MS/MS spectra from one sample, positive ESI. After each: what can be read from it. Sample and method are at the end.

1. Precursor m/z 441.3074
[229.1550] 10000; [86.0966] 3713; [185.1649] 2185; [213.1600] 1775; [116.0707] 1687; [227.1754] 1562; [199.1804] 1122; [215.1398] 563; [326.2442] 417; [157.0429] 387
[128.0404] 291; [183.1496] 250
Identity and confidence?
Likely formula C22H40N4O5 ([M+H]+, ion C22H41N4O5+). Observed at 4.7 min.
Peaks: m/z 326.2442 C17H32N3O3+ (loss of C5H9NO2) | m/z 229.1550 C11H21N2O3+ | m/z 227.1754 C12H23N2O2+ | m/z 215.1398 C10H19N2O3+ | m/z 213.1600 C11H21N2O2+ | m/z 199.1804 C11H23N2O+ | m/z 185.1649 C10H21N2O+ | m/z 116.0707 C5H10NO2+ | m/z 86.0966 C5H12N+

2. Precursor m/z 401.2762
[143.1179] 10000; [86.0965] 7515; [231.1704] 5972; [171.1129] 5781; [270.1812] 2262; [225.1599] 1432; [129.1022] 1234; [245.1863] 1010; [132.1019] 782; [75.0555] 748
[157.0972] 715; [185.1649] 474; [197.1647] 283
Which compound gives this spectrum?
Likely formula C19H36N4O5 ([M+H]+, ion C19H37N4O5+). Observed at 4.8 min.
Peaks: m/z 270.1812 C13H24N3O3+ (loss of C6H13NO2) | m/z 245.1863 C12H25N2O3+ (loss of C7H12N2O2) | m/z 231.1704 C11H23N2O3+ (loss of C8H14N2O2) | m/z 225.1599 C12H21N2O2+ (loss of C7H16N2O3) | m/z 185.1649 C10H21N2O+ | m/z 171.1129 C8H15N2O2+ | m/z 157.0972 C7H13N2O2+ | m/z 143.1179 C7H15N2O+ | m/z 132.1019 C6H14NO2+ | m/z 129.1022 C6H13N2O+ | m/z 86.0965 C5H12N+ | m/z 75.0555 C2H7N2O+

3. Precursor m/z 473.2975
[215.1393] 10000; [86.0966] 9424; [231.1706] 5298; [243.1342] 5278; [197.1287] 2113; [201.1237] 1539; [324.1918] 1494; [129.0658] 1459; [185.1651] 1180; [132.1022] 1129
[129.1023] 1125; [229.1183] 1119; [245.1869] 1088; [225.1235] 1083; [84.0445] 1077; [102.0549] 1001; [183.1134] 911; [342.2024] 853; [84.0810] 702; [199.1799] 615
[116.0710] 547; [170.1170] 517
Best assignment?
Likely formula C22H40N4O7 ([M+H]+, ion C22H41N4O7+). Observed at 4.8 min.
Peaks: m/z 342.2024 C16H28N3O5+ (loss of C6H13NO2) | m/z 324.1918 C16H26N3O4+ (loss of C6H15NO3) | m/z 245.1869 C12H25N2O3+ | m/z 243.1342 C11H19N2O4+ | m/z 231.1706 C11H23N2O3+ | m/z 229.1183 C10H17N2O4+ | m/z 225.1235 C11H17N2O3+ | m/z 215.1393 C10H19N2O3+ | m/z 201.1237 C9H17N2O3+ | m/z 199.1799 C11H23N2O+ | m/z 197.1287 C10H17N2O2+ | m/z 185.1651 C10H21N2O+ | m/z 183.1134 C9H15N2O2+ | m/z 170.1170 C9H16NO2+ | m/z 132.1022 C6H14NO2+ | m/z 129.1023 C6H13N2O+ | m/z 129.0658 C5H9N2O2+ | m/z 116.0710 C5H10NO2+ | m/z 102.0549 C4H8NO2+ | m/z 86.0966 C5H12N+ | m/z 84.0810 C5H10N+ | m/z 84.0445 C4H6NO+

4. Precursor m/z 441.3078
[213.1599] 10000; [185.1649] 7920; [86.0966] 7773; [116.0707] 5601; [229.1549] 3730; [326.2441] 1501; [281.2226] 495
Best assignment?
Likely formula C22H40N4O5 ([M+H]+, ion C22H41N4O5+). Observed at 4.8 min.
Peaks: m/z 326.2441 C17H32N3O3+ (loss of C5H9NO2) | m/z 281.2226 C16H29N2O2+ (loss of C6H12N2O3) | m/z 229.1549 C11H21N2O3+ | m/z 213.1599 C11H21N2O2+ | m/z 185.1649 C10H21N2O+ | m/z 116.0707 C5H10NO2+ | m/z 86.0966 C5H12N+

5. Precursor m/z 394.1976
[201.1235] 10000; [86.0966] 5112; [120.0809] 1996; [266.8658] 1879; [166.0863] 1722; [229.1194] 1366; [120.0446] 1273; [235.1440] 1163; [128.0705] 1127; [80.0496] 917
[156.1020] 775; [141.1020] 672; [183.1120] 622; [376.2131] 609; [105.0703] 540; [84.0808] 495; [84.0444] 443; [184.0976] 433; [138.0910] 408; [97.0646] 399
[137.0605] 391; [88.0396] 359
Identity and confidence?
Likely formula C19H27N3O6 ([M+H]+, ion C19H28N3O6+). Observed at 4.9 min.
Peaks: m/z 235.1440 C13H19N2O2+ (loss of C6H9NO4) | m/z 229.1194 C10H17N2O4+ (loss of C9H11NO2) | m/z 201.1235 C9H17N2O3+ (loss of C10H11NO3) | m/z 184.0976 C9H14NO3+ | m/z 183.1120 C9H15N2O2+ | m/z 166.0863 C9H12NO2+ | m/z 156.1020 C8H14NO2+ | m/z 141.1020 C7H13N2O+ | m/z 138.0910 C8H12NO+ | m/z 128.0705 C6H10NO2+ | m/z 120.0809 C8H10N+ | m/z 120.0446 C7H6NO+ | m/z 105.0703 C8H9+ | m/z 86.0966 C5H12N+ | m/z 84.0808 C5H10N+ | m/z 84.0444 C4H6NO+ | m/z 80.0496 C5H6N+
Chance of each structure for C19H27N3O6 [M+H]+: Asp-Ile-Phe, CCC(C)C(NC(=O)C(N)CC(=O)O)C(=O)NC(Cc1ccccc1)C(=O)O, p=0.52 | Asp-Leu-Phe, CC(C)CC(NC(=O)C(N)CC(=O)O)C(=O)NC(Cc1ccccc1)C(=O)O, p=0.07 | not listed, p=0.41

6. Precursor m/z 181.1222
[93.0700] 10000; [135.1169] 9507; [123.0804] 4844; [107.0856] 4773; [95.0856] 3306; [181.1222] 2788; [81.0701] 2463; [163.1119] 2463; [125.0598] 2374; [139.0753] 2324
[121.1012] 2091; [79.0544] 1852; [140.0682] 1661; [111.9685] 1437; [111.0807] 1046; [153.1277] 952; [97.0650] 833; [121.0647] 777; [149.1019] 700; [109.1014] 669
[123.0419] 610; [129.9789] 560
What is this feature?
Likely formula C11H16O2 ([M+H]+, ion C11H17O2+). Observed at 4.9 min.
Peaks: m/z 181.1222 C11H17O2+ (precursor) | m/z 163.1119 C11H15O+ (loss of H2O) | m/z 153.1277 C10H17O+ (loss of CO) | m/z 139.0753 C8H11O2+ (loss of C3H6) | m/z 135.1169 C10H15+ (loss of CH2O2) | m/z 125.0598 C7H9O2+ (loss of C4H8) | m/z 123.0804 C8H11O+ (loss of C3H6O) | m/z 121.1012 C9H13+ (loss of C2H4O2) | m/z 121.0647 C8H9O+ (loss of C3H8O) | m/z 111.0807 C7H11O+ (loss of C4H6O) | m/z 109.1014 C8H13+ (loss of C3H4O2) | m/z 107.0856 C8H11+ (loss of C3H6O2) | m/z 97.0650 C6H9O+ (loss of C5H8O) | m/z 95.0856 C7H11+ (loss of C4H6O2) | m/z 93.0700 C7H9+ (loss of C4H8O2) | m/z 81.0701 C6H9+ (loss of C5H8O2) | m/z 79.0544 C6H7+ (loss of C5H10O2)

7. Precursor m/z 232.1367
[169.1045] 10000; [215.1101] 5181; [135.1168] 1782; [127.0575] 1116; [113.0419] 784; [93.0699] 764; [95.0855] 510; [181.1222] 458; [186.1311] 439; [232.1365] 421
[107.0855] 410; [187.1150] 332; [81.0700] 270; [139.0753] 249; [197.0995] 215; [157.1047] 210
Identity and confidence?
Composition C11H22NO2S+; not identified further. Observed at 5.0 min.
Peaks: m/z 232.1365 C11H22NO2S+ (precursor) | m/z 215.1101 C11H19O2S+ (loss of NH3) | m/z 186.1311 C10H20NS+ (loss of CH2O2) | m/z 181.1222 C11H17O2+ (loss of H5NS) | m/z 169.1045 C10H17S+ (loss of CH5NO2) | m/z 135.1168 C10H15+ (loss of CH7NO2S) | m/z 127.0575 C7H11S+ (loss of C4H11NO2) | m/z 113.0419 C6H9S+ (loss of C5H13NO2) | m/z 107.0855 C8H11+ (loss of C3H11NO2S) | m/z 95.0855 C7H11+ (loss of C4H11NO2S) | m/z 93.0699 C7H9+ (loss of C4H13NO2S)

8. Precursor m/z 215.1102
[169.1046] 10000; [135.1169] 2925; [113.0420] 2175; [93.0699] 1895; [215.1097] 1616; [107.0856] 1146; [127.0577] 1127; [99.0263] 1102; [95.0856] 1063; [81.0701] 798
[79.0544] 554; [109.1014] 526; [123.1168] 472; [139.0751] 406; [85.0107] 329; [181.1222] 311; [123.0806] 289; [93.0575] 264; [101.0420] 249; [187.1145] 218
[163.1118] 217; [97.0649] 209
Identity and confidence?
Composition C11H19O2S+; not identified further. Observed at 5.1 min.
Peaks: m/z 215.1097 C11H19O2S+ (precursor) | m/z 169.1046 C10H17S+ (loss of CH2O2) | m/z 139.0751 C8H11O2+ (loss of C3H8S) | m/z 135.1169 C10H15+ (loss of CH4O2S) | m/z 127.0577 C7H11S+ (loss of C4H8O2) | m/z 123.1168 C9H15+ (loss of C2H4O2S) | m/z 113.0420 C6H9S+ (loss of C5H10O2) | m/z 109.1014 C8H13+ (loss of C3H6O2S) | m/z 107.0856 C8H11+ (loss of C3H8O2S) | m/z 99.0263 C5H7S+ (loss of C6H12O2) | m/z 95.0856 C7H11+ (loss of C4H8O2S) | m/z 93.0699 C7H9+ (loss of C4H10O2S) | m/z 81.0701 C6H9+ (loss of C5H10O2S) | m/z 79.0544 C6H7+ (loss of C5H12O2S)

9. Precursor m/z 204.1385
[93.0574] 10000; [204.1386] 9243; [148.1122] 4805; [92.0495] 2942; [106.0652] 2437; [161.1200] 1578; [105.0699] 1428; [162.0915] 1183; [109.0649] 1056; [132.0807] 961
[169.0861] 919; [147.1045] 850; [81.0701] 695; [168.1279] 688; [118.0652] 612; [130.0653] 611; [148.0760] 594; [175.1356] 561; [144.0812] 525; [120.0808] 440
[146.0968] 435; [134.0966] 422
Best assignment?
Composition C13H18NO+; not identified further. Likely class: Pyridines and derivatives. Observed at 5.1 min.
Peaks: m/z 204.1386 C13H18NO+ (precursor) | m/z 162.0915 C10H12NO+ (loss of C3H6) | m/z 161.1200 C11H15N+• | m/z 148.1122 C10H14N+ (loss of C3H4O) | m/z 148.0760 C9H10NO+ (loss of C4H8) | m/z 146.0968 C10H12N+ (loss of C3H6O) | m/z 144.0812 C10H10N+ (loss of C3H8O) | m/z 134.0966 C9H12N+ (loss of C4H6O) | m/z 132.0807 C9H10N+ (loss of C4H8O) | m/z 130.0653 C9H8N+ (loss of C4H10O) | m/z 120.0808 C8H10N+ (loss of C5H8O) | m/z 118.0652 C8H8N+ (loss of C5H10O) | m/z 109.0649 C7H9O+ (loss of C6H9N) | m/z 106.0652 C7H8N+ (loss of C6H10O) | m/z 105.0699 C8H9+ (loss of C5H9NO) | m/z 93.0574 C6H7N+• | m/z 92.0495 C6H6N+ (loss of C7H12O) | m/z 81.0701 C6H9+ (loss of C7H9NO)

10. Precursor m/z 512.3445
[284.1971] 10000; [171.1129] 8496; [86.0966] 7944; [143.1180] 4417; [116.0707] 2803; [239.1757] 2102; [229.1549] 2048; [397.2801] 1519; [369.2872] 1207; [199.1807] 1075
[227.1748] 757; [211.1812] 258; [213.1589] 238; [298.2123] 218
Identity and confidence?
Likely formula C25H45N5O6 ([M+H]+, ion C25H46N5O6+). Observed at 5.1 min.
Peaks: m/z 397.2801 C20H37N4O4+ (loss of C5H9NO2) | m/z 369.2872 C19H37N4O3+ (loss of C6H9NO3) | m/z 284.1971 C14H26N3O3+ | m/z 239.1757 C13H23N2O2+ | m/z 229.1549 C11H21N2O3+ | m/z 227.1748 C12H23N2O2+ | m/z 199.1807 C11H23N2O+ | m/z 171.1129 C8H15N2O2+ | m/z 143.1180 C7H15N2O+ | m/z 116.0707 C5H10NO2+ | m/z 86.0966 C5H12N+

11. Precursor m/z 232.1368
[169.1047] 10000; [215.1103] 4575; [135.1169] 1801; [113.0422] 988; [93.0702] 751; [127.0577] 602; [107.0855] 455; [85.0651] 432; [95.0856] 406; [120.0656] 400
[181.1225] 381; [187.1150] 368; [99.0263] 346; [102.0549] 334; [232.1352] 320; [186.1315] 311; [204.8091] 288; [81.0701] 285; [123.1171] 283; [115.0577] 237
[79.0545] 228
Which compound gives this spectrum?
Composition C11H22NO2S+; not identified further. Likely class: Carboxylic acids and derivatives. Observed at 5.1 min.
Peaks: m/z 232.1352 C11H22NO2S+ (precursor) | m/z 215.1103 C11H19O2S+ (loss of NH3) | m/z 169.1047 C10H17S+ (loss of CH5NO2) | m/z 135.1169 C10H15+ (loss of CH7NO2S) | m/z 127.0577 C7H11S+ (loss of C4H11NO2) | m/z 113.0422 C6H9S+ (loss of C5H13NO2) | m/z 107.0855 C8H11+ (loss of C3H11NO2S) | m/z 95.0856 C7H11+ (loss of C4H11NO2S) | m/z 93.0702 C7H9+ (loss of C4H13NO2S) | m/z 85.0651 C5H9O+ (loss of C6H13NOS)

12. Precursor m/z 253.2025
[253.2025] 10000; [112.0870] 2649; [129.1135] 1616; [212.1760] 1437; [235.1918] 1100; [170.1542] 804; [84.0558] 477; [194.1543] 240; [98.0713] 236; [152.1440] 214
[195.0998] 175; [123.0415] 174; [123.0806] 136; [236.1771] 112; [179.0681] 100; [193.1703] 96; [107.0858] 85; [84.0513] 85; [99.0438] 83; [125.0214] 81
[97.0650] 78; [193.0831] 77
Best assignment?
Best ion formula, uncertain: C13H25N4O+. Observed at 5.2 min.
Peaks: m/z 253.2025 C13H25N4O+ (precursor) | m/z 235.1918 C13H23N4+ (loss of H2O) | m/z 212.1760 C11H22N3O+ (loss of C2H3N) | m/z 194.1543 C12H20NO+ (loss of CH5N3) | m/z 170.1542 C10H20NO+ (loss of C3H5N3) | m/z 152.1440 C10H18N+ (loss of C3H7N3O) | m/z 129.1135 C5H13N4+ (loss of C8H12O) | m/z 123.0806 C8H11O+ (loss of C5H14N4) | m/z 112.0870 C5H10N3+ (loss of C8H15NO) | m/z 98.0713 C4H8N3+ (loss of C9H17NO) | m/z 84.0558 C3H6N3+ (loss of C10H19NO)

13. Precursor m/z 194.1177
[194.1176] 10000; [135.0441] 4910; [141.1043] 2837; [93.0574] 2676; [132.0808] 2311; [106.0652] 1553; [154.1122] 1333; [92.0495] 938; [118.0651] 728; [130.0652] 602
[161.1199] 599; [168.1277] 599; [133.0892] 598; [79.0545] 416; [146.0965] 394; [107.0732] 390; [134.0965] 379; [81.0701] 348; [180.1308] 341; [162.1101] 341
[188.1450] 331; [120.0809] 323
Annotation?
Composition C11H16NO2+; not identified further. Observed at 5.3 min.
Peaks: m/z 194.1176 C11H16NO2+ (precursor) | m/z 146.0965 C10H12N+ (loss of CH4O2) | m/z 135.0441 C8H7O2+ (loss of C3H9N) | m/z 134.0965 C9H12N+ (loss of C2H4O2) | m/z 133.0892 C9H11N+• | m/z 132.0808 C9H10N+ (loss of C2H6O2) | m/z 130.0652 C9H8N+ (loss of C2H8O2) | m/z 120.0809 C8H10N+ (loss of C3H6O2) | m/z 118.0651 C8H8N+ (loss of C3H8O2) | m/z 106.0652 C7H8N+ (loss of C4H8O2) | m/z 93.0574 C6H7N+• | m/z 92.0495 C6H6N+ (loss of C5H10O2) | m/z 81.0701 C6H9+ (loss of C5H7NO2) | m/z 79.0545 C6H7+ (loss of C5H9NO2)

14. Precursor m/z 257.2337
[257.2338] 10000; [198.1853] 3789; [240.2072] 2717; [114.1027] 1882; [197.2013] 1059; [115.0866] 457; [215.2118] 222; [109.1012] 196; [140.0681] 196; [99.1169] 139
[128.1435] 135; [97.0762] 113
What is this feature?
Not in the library, but it fragments like a known compound (CCCC(=O)NCCCCN=C(N)N) offset by +56.0626 = +C4H8. So [M+H]+ of C13H28N4O. Observed at 5.3 min.
Peaks: m/z 257.2338 C13H29N4O+ (precursor) | m/z 240.2072 C13H26N3O+ (loss of NH3) | m/z 215.2118 C12H27N2O+ (loss of CH2N2) | m/z 198.1853 C12H24NO+ (loss of CH5N3) | m/z 197.2013 C12H25N2+ (loss of CH4N2O) | m/z 128.1435 C8H18N+ (loss of C5H11N3O) | m/z 115.0866 C5H11N2O+ (loss of C8H18N2) | m/z 114.1027 C5H12N3+ (loss of C8H17NO)

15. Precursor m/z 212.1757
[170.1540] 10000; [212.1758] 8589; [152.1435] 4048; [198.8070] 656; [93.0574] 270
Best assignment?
Likely formula C11H21N3O ([M+H]+, ion C11H22N3O+). Observed at 5.6 min.
Peaks: m/z 212.1758 C11H22N3O+ (precursor) | m/z 170.1540 C10H20NO+ (loss of CH2N2) | m/z 152.1435 C10H18N+ (loss of CH4N2O)

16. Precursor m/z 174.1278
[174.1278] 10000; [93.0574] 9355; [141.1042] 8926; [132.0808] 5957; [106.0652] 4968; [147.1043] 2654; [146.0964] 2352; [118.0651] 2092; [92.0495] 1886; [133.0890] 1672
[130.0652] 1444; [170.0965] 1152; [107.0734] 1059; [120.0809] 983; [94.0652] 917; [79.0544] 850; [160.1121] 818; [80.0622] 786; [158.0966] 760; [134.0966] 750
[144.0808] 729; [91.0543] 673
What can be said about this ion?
Composition C12H16N+; not identified further. Observed at 6.5 min.
Peaks: m/z 174.1278 C12H16N+ (precursor) | m/z 160.1121 C11H14N+ (loss of CH2) | m/z 158.0966 C11H12N+ (loss of CH4) | m/z 147.1043 C10H13N+• | m/z 146.0964 C10H12N+ (loss of C2H4) | m/z 144.0808 C10H10N+ (loss of C2H6) | m/z 134.0966 C9H12N+ (loss of C3H4) | m/z 133.0890 C9H11N+• | m/z 132.0808 C9H10N+ (loss of C3H6) | m/z 130.0652 C9H8N+ (loss of C3H8) | m/z 120.0809 C8H10N+ (loss of C4H6) | m/z 118.0651 C8H8N+ (loss of C4H8) | m/z 107.0734 C7H9N+• | m/z 106.0652 C7H8N+ (loss of C5H8) | m/z 94.0652 C6H8N+ (loss of C6H8) | m/z 93.0574 C6H7N+• | m/z 92.0495 C6H6N+ (loss of C6H10) | m/z 91.0543 C7H7+ (loss of C5H9N) | m/z 79.0544 C6H7+ (loss of C6H9N)

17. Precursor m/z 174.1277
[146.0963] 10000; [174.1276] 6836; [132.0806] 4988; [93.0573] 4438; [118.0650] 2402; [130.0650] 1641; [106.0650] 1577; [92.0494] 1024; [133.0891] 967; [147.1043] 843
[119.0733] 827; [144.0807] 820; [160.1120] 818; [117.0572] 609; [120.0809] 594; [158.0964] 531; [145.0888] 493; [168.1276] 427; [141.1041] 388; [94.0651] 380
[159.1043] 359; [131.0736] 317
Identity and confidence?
Composition C12H16N+; not identified further. Observed at 6.6 min.
Peaks: m/z 174.1276 C12H16N+ (precursor) | m/z 160.1120 C11H14N+ (loss of CH2) | m/z 158.0964 C11H12N+ (loss of CH4) | m/z 146.0963 C10H12N+ (loss of C2H4) | m/z 144.0807 C10H10N+ (loss of C2H6) | m/z 132.0806 C9H10N+ (loss of C3H6) | m/z 130.0650 C9H8N+ (loss of C3H8) | m/z 120.0809 C8H10N+ (loss of C4H6) | m/z 118.0650 C8H8N+ (loss of C4H8) | m/z 106.0650 C7H8N+ (loss of C5H8) | m/z 93.0573 C6H7N+• | m/z 92.0494 C6H6N+ (loss of C6H10)

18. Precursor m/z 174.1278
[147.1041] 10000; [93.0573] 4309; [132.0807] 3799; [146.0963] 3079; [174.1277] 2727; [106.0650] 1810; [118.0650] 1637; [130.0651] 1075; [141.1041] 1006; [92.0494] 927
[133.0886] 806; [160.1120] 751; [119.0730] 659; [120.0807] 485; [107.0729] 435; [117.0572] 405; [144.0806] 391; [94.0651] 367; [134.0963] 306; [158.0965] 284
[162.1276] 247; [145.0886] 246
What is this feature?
Composition C12H16N+; not identified further. Observed at 6.8 min.
Peaks: m/z 174.1277 C12H16N+ (precursor) | m/z 160.1120 C11H14N+ (loss of CH2) | m/z 147.1041 C10H13N+• | m/z 146.0963 C10H12N+ (loss of C2H4) | m/z 132.0807 C9H10N+ (loss of C3H6) | m/z 130.0651 C9H8N+ (loss of C3H8) | m/z 120.0807 C8H10N+ (loss of C4H6) | m/z 118.0650 C8H8N+ (loss of C4H8) | m/z 106.0650 C7H8N+ (loss of C5H8) | m/z 93.0573 C6H7N+• | m/z 92.0494 C6H6N+ (loss of C6H10)

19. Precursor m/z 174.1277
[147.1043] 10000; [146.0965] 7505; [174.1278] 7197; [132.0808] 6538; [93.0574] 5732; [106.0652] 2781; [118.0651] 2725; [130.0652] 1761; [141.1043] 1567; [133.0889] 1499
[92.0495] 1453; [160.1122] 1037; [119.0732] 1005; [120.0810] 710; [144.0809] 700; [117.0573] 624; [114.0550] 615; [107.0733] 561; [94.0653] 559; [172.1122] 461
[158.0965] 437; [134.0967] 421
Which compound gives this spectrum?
Composition C12H16N+; not identified further. Observed at 7.0 min.
Peaks: m/z 174.1278 C12H16N+ (precursor) | m/z 160.1122 C11H14N+ (loss of CH2) | m/z 158.0965 C11H12N+ (loss of CH4) | m/z 147.1043 C10H13N+• | m/z 146.0965 C10H12N+ (loss of C2H4) | m/z 144.0809 C10H10N+ (loss of C2H6) | m/z 134.0967 C9H12N+ (loss of C3H4) | m/z 133.0889 C9H11N+• | m/z 132.0808 C9H10N+ (loss of C3H6) | m/z 130.0652 C9H8N+ (loss of C3H8) | m/z 120.0810 C8H10N+ (loss of C4H6) | m/z 119.0732 C8H9N+• | m/z 118.0651 C8H8N+ (loss of C4H8) | m/z 106.0652 C7H8N+ (loss of C5H8) | m/z 94.0653 C6H8N+ (loss of C6H8) | m/z 93.0574 C6H7N+• | m/z 92.0495 C6H6N+ (loss of C6H10)

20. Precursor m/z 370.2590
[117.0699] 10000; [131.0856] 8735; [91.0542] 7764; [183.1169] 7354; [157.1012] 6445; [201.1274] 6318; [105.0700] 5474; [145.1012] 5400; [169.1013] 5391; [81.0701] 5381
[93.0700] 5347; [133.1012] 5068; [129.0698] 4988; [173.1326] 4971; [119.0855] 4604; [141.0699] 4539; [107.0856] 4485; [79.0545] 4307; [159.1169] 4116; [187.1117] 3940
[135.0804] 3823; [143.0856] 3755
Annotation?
Composition C20H36NO5+; not identified further. Observed at 7.7 min.
Peaks: m/z 201.1274 C14H17O+ (loss of C6H19NO4) | m/z 187.1117 C13H15O+ (loss of C7H21NO4) | m/z 183.1169 C14H15+ (loss of C6H21NO5) | m/z 173.1326 C13H17+ (loss of C7H19NO5) | m/z 169.1013 C13H13+ | m/z 159.1169 C12H15+ | m/z 157.1012 C12H13+ | m/z 145.1012 C11H13+ | m/z 143.0856 C11H11+ | m/z 141.0699 C11H9+ | m/z 135.0804 C9H11O+ | m/z 133.1012 C10H13+ | m/z 131.0856 C10H11+ | m/z 129.0698 C10H9+ | m/z 119.0855 C9H11+ | m/z 117.0699 C9H9+ | m/z 107.0856 C8H11+ | m/z 105.0700 C8H9+ | m/z 93.0700 C7H9+ | m/z 91.0542 C7H7+ | m/z 81.0701 C6H9+ | m/z 79.0545 C6H7+

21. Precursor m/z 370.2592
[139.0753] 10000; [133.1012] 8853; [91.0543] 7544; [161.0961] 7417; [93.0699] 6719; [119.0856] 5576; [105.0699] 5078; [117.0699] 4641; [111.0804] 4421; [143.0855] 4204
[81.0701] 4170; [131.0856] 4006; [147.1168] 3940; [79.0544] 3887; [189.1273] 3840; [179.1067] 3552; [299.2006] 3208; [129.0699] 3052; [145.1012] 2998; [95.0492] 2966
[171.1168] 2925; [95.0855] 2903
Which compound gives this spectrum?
Level 3: related to the [M+NH4]+ ion of 7-hydroxy-1,4a-dimethyl-9-oxo-7-propan-2-yl-2,3,4,4b,5,6,10,10a-octahydrophenanthrene-1-carboxylic acid, CC(C)C1(O)C=C2C(=O)CC3C(C)(C(=O)O)CCCC3(C)C2CC1, with +H2O (+18.0106 Da). Ion formula C20H36NO5+. The scaffold is a hypothesis. Observed at 7.8 min.
Peaks: m/z 189.1273 C13H17O+ (loss of C7H19NO4) | m/z 171.1168 C13H15+ (loss of C7H21NO5) | m/z 161.0961 C11H13O+ | m/z 147.1168 C11H15+ | m/z 145.1012 C11H13+ | m/z 143.0855 C11H11+ | m/z 139.0753 C8H11O2+ | m/z 133.1012 C10H13+ | m/z 131.0856 C10H11+ | m/z 129.0699 C10H9+ | m/z 119.0856 C9H11+ | m/z 117.0699 C9H9+ | m/z 111.0804 C7H11O+ | m/z 105.0699 C8H9+ | m/z 95.0855 C7H11+ | m/z 95.0492 C6H7O+ | m/z 93.0699 C7H9+ | m/z 91.0543 C7H7+ | m/z 81.0701 C6H9+ | m/z 79.0544 C6H7+

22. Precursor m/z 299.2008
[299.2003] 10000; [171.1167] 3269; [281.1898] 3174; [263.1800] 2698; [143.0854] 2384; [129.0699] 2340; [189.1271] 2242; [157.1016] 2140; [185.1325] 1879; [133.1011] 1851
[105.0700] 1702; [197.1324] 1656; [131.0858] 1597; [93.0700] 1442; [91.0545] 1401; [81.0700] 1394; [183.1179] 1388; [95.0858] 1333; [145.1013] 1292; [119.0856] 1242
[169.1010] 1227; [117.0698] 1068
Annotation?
Composition C20H27O2+; not identified further. Observed at 7.9 min.
Peaks: m/z 299.2003 C20H27O2+ (precursor) | m/z 281.1898 C20H25O+ (loss of H2O) | m/z 263.1800 C20H23+ (loss of 2 H2O) | m/z 197.1324 C15H17+ (loss of C5H10O2) | m/z 189.1271 C13H17O+ (loss of C7H10O) | m/z 185.1325 C14H17+ (loss of C6H10O2) | m/z 183.1179 C14H15+ (loss of C6H12O2) | m/z 171.1167 C13H15+ (loss of C7H12O2) | m/z 169.1010 C13H13+ (loss of C7H14O2) | m/z 157.1016 C12H13+ (loss of C8H14O2) | m/z 145.1013 C11H13+ (loss of C9H14O2) | m/z 143.0854 C11H11+ (loss of C9H16O2) | m/z 133.1011 C10H13+ (loss of C10H14O2) | m/z 131.0858 C10H11+ (loss of C10H16O2) | m/z 129.0699 C10H9+ (loss of C10H18O2) | m/z 119.0856 C9H11+ (loss of C11H16O2) | m/z 117.0698 C9H9+ (loss of C11H18O2) | m/z 105.0700 C8H9+ (loss of C12H18O2) | m/z 95.0858 C7H11+ | m/z 93.0700 C7H9+ | m/z 91.0545 C7H7+ | m/z 81.0700 C6H9+

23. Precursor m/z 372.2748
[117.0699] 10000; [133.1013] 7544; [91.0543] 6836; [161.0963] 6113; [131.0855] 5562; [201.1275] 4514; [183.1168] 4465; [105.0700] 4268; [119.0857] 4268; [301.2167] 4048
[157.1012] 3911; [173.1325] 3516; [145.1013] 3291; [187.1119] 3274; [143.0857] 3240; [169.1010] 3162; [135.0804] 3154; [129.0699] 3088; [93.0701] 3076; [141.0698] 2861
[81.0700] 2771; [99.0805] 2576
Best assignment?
Composition C20H38NO5+; not identified further. Observed at 8.1 min.
Peaks: m/z 301.2167 C20H29O2+ (loss of H9NO3) | m/z 201.1275 C14H17O+ (loss of C6H21NO4) | m/z 187.1119 C13H15O+ (loss of C7H23NO4) | m/z 183.1168 C14H15+ (loss of C6H23NO5) | m/z 173.1325 C13H17+ (loss of C7H21NO5) | m/z 169.1010 C13H13+ | m/z 161.0963 C11H13O+ | m/z 157.1012 C12H13+ | m/z 145.1013 C11H13+ | m/z 143.0857 C11H11+ | m/z 141.0698 C11H9+ | m/z 135.0804 C9H11O+ | m/z 133.1013 C10H13+ | m/z 131.0855 C10H11+ | m/z 129.0699 C10H9+ | m/z 119.0857 C9H11+ | m/z 117.0699 C9H9+ | m/z 105.0700 C8H9+ | m/z 99.0805 C6H11O+ | m/z 93.0701 C7H9+ | m/z 91.0543 C7H7+ | m/z 81.0700 C6H9+

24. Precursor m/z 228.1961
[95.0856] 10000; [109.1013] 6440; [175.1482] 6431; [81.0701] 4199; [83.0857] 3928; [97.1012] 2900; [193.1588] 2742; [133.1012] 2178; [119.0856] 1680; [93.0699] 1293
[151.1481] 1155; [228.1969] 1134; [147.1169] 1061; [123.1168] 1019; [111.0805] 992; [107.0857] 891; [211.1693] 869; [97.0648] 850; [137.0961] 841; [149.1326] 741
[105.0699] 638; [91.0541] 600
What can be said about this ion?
Composition C13H26NO2+; not identified further. Observed at 8.1 min.
Peaks: m/z 228.1969 C13H26NO2+ (precursor) | m/z 211.1693 C13H23O2+ (loss of NH3) | m/z 193.1588 C13H21O+ (loss of H2O + NH3) | m/z 175.1482 C13H19+ (loss of 2 H2O + NH3) | m/z 151.1481 C11H19+ (loss of C2H7NO2) | m/z 149.1326 C11H17+ (loss of C2H9NO2) | m/z 147.1169 C11H15+ (loss of C2H11NO2) | m/z 133.1012 C10H13+ (loss of C3H13NO2) | m/z 123.1168 C9H15+ (loss of C4H11NO2) | m/z 119.0856 C9H11+ (loss of C4H15NO2) | m/z 111.0805 C7H11O+ (loss of C6H15NO) | m/z 109.1013 C8H13+ (loss of C5H13NO2) | m/z 107.0857 C8H11+ (loss of C5H15NO2) | m/z 105.0699 C8H9+ (loss of C5H17NO2) | m/z 97.1012 C7H13+ (loss of C6H13NO2) | m/z 97.0648 C6H9O+ (loss of C7H17NO) | m/z 95.0856 C7H11+ (loss of C6H15NO2) | m/z 93.0699 C7H9+ (loss of C6H17NO2) | m/z 91.0541 C7H7+ (loss of C6H19NO2) | m/z 83.0857 C6H11+ (loss of C7H15NO2) | m/z 81.0701 C6H9+ (loss of C7H17NO2)

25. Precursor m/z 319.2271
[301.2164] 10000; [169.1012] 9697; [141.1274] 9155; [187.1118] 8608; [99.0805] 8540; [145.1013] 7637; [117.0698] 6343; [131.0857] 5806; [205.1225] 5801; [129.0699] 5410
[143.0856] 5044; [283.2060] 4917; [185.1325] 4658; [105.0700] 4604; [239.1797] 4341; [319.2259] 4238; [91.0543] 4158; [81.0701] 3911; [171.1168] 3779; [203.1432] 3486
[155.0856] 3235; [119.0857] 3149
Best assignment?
Composition C20H31O3+; not identified further. Observed at 8.2 min.
Peaks: m/z 319.2259 C20H31O3+ (precursor) | m/z 301.2164 C20H29O2+ (loss of H2O) | m/z 283.2060 C20H27O+ (loss of 2 H2O) | m/z 239.1797 C18H23+ (loss of C2H8O3) | m/z 205.1225 C13H17O2+ (loss of C7H14O) | m/z 203.1432 C14H19O+ (loss of C6H12O2) | m/z 187.1118 C13H15O+ (loss of C7H16O2) | m/z 185.1325 C14H17+ (loss of C6H14O3) | m/z 171.1168 C13H15+ (loss of C7H16O3) | m/z 169.1012 C13H13+ (loss of C7H18O3) | m/z 155.0856 C12H11+ (loss of C8H20O3) | m/z 145.1013 C11H13+ (loss of C9H18O3) | m/z 143.0856 C11H11+ (loss of C9H20O3) | m/z 141.1274 C9H17O+ (loss of C11H14O2) | m/z 131.0857 C10H11+ (loss of C10H20O3) | m/z 129.0699 C10H9+ (loss of C10H22O3) | m/z 119.0857 C9H11+ | m/z 117.0698 C9H9+ | m/z 105.0700 C8H9+ | m/z 99.0805 C6H11O+ | m/z 91.0543 C7H7+ | m/z 81.0701 C6H9+

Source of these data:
Species named by the depositors: Coral
Mass spectrometer: Q Exactive
Data set: Coral Organelles
